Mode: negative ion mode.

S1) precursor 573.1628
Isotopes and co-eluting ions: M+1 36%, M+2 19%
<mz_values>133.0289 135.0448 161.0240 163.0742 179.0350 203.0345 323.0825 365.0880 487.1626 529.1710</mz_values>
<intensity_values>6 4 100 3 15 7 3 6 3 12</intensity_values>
<assignment>"C8H5O2-" "" "C9H5O3-" "" "C9H7O4-" "C11H7O4-" "" "C17H17O9-" "" "C27H29O11- loss of CO2"</assignment>
Call: Ion C28H29O13-, likely [M-H]- of C28H30O13; structure open. Class: Organooxygen compounds. tR 254 s. CE 30.

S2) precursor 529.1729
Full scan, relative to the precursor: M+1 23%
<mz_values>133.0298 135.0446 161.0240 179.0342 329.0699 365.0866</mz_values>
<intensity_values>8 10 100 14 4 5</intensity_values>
<assignment>"C8H5O2-" "C8H7O2-" "C9H5O3-" "C9H7O4-" "" "C17H17O9- loss of C10H12O2"</assignment>
Call: Ion C27H29O11-, likely [M-H]- of C27H30O11; structure open. Class: Organooxygen compounds. tR 255 s. CE 30.

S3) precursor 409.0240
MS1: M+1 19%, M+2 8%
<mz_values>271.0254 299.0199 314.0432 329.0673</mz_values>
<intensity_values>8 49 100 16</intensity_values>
<assignment>"" "" "C16H10O7-•" "C17H13O7- loss of SO3"</assignment>
Call: Ion C17H13O10S-, likely [M-H]- of C17H14O10S; structure open. Class: Flavonoids. tR 261 s. CE 30.

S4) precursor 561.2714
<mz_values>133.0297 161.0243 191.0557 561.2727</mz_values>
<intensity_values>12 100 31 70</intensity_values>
<assignment>"C8H5O2-" "C9H5O3-" "C7H11O6-" "C30H41O10- precursor"</assignment>
Call: Ion C30H41O10-, likely [M-H]- of C30H42O10; structure open. tR 279 s. CE 30.

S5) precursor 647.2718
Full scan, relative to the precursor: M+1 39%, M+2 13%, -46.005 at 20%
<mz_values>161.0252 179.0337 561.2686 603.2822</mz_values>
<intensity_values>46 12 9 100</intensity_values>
<assignment>"C9H5O3-" "" "C30H41O10- loss of C3H2O3" "C32H43O11- loss of CO2"</assignment>
Call: Ion formula C33H43O13-; adduct and structure open. tR 284 s. CE 30.

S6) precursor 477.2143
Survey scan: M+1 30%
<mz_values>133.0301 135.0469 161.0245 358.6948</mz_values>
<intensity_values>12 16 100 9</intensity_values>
<assignment>"C8H5O2-" "" "C9H5O3-" ""</assignment>
Call: Ion C25H33O9-, likely [M-H]- of C25H34O9; structure open. tR 290 s. CE 30.

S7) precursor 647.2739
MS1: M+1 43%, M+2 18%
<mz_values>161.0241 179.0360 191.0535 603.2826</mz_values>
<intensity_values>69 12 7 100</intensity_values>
<assignment>"C9H5O3-" "" "" "C32H43O11- loss of CO2"</assignment>
Call: Ion C33H43O13-, likely [M-H]- of C33H44O13; structure open. tR 308 s. CE 30.

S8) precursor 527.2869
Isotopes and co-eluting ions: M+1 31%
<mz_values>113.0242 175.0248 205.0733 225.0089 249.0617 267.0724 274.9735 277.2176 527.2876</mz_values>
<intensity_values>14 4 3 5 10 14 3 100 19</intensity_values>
<assignment>"C5H5O3-" "" "" "" "C9H13O8-" "C9H15O9-" "" "C18H29O2-" "C27H43O10- precursor"</assignment>
Call: Ion C27H43O10-, likely [M-H]- of C27H44O10; structure open. tR 384 s. CE 30.
Possible structures for C27H44O10 [M-H]- (probability): CCC=CCC=CCC=CCCCCCCCC(=O)OCC(O)COC1OC(C(=O)O)C(O)C(O)C1O (in silico) 0.13; not listed 0.87

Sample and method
Organism or sample type: Ipomoea batatas
Instrument: Shimadzu LCMS-9030
Preparation in this study: Leaves ground in liquid nitrogen, extracted with 80% ice-cold methanol, sonicated, centrifuged, filtered (0.22 µm). Reversed-phase C18 UHPLC, Shimadzu LCMS-9030 qTOF, negative mode.
Sample: extract: 80% methanol; strain: Atacama; material: leaves; method: reversed-phase C18, negative mode, Shimadzu LCMS-9030 qTOF; sample source: leaves Biological Replication
Title: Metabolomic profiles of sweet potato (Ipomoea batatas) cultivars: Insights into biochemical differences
